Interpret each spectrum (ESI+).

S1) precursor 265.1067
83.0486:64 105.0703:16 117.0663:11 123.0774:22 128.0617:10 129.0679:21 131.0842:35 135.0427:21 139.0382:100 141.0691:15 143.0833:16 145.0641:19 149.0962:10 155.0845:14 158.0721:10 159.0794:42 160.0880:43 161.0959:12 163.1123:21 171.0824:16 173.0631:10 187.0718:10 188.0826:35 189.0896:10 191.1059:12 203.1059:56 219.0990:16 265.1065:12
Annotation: C14H17O5+; most likely C14H16O5 as [M+H]+. No structure assigned. (p = 0.95). It comes off at 3.6 min.
Candidates for C14H16O5 [M+H]+, with the chance of each: Infectopyrone, COc1cc(C(C)=CC(C)=CC(=O)O)oc(=O)c1C: 19% | something else: 81%
Assigned peaks: 265.1065 C14H17O5+ (precursor) | 219.0990 C13H15O3+ (CH2O2 lost) | 203.1059 C13H15O2+ (CH2O3 lost) | 191.1059 C12H15O2+ (C2H2O3 lost) | 189.0896 C12H13O2+ (C2H4O3 lost) | 163.1123 C11H15O+ | 161.0959 C11H13O+ | 159.0794 C11H11O+ | 155.0845 C12H11+ | 149.0962 C10H13O+ | 145.0641 C10H9O+ | 141.0691 C11H9+ | 139.0382 C7H7O3+ | 135.0427 C8H7O2+ | 131.0842 C10H11+ | 105.0703 C8H9+ | 83.0486 C5H7O+

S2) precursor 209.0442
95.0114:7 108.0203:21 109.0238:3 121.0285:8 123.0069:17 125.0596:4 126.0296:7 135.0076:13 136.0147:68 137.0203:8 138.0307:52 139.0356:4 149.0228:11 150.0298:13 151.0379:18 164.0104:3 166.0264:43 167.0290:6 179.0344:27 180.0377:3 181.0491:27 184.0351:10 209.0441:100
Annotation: The ion is C10H9O5+. (p = 1.00). It comes off at 3.7 min.
Assigned peaks: 209.0441 C10H9O5+ (precursor) | 181.0491 C9H9O4+ (CO lost) | 179.0344 C9H7O4+ (CH2O lost) | 151.0379 C8H7O3+ (C2H2O2 lost) | 149.0228 C8H5O3+ (C2H4O2 lost) | 125.0596 C7H9O2+ (C3O3 lost) | 121.0285 C7H5O2+ (C3H4O3 lost) | 95.0114 C5H3O2+

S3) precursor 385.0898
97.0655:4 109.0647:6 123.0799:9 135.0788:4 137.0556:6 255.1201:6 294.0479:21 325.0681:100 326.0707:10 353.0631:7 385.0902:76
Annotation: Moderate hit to methyl asterrate, COC(=O)c1cc(O)cc(OC)c1Oc1cc(C)cc(O)c1C(=O)OC; C18H18O8 as [M+Na]+. The formula is firmer than the structure. It comes off at 4.0 min.
Assigned peaks: 385.0902 C18H18NaO8+ (precursor) | 353.0631 C17H14NaO7+ (CH4O lost)

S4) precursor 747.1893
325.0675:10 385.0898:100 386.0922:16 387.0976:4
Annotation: The ion is C36H36NaO16+. (p = 0.99). It comes off at 4.0 min.

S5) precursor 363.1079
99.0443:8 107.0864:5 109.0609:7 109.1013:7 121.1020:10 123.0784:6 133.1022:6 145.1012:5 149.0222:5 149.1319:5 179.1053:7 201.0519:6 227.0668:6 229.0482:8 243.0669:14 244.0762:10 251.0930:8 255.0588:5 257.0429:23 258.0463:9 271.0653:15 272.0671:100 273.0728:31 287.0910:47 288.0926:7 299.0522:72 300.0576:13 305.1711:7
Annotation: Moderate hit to methyl asterrate, COC(=O)c1cc(O)cc(OC)c1Oc1cc(C)cc(O)c1C(=O)OC; C18H18O8 as [M+H]+. The formula is firmer than the structure. It comes off at 4.0 min.
Assigned peaks: 299.0522 C16H11O6+ (C2H8O2 lost) | 287.0910 C16H15O5+ (C2H4O3 lost) | 257.0429 C14H9O5+ | 229.0482 C13H9O4+

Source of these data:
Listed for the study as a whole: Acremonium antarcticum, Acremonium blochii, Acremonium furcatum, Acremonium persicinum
Acquired on: impact HD
Preparation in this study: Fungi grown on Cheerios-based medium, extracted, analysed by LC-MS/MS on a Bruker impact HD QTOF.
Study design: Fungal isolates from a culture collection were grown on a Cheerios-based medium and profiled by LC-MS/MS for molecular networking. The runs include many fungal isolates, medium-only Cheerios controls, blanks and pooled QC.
Medium: Cheerios-based medium
Method: LC-MS/MS, Bruker impact HD
Project: Metabolomic fungi samples grown on a Cheerios-based medium
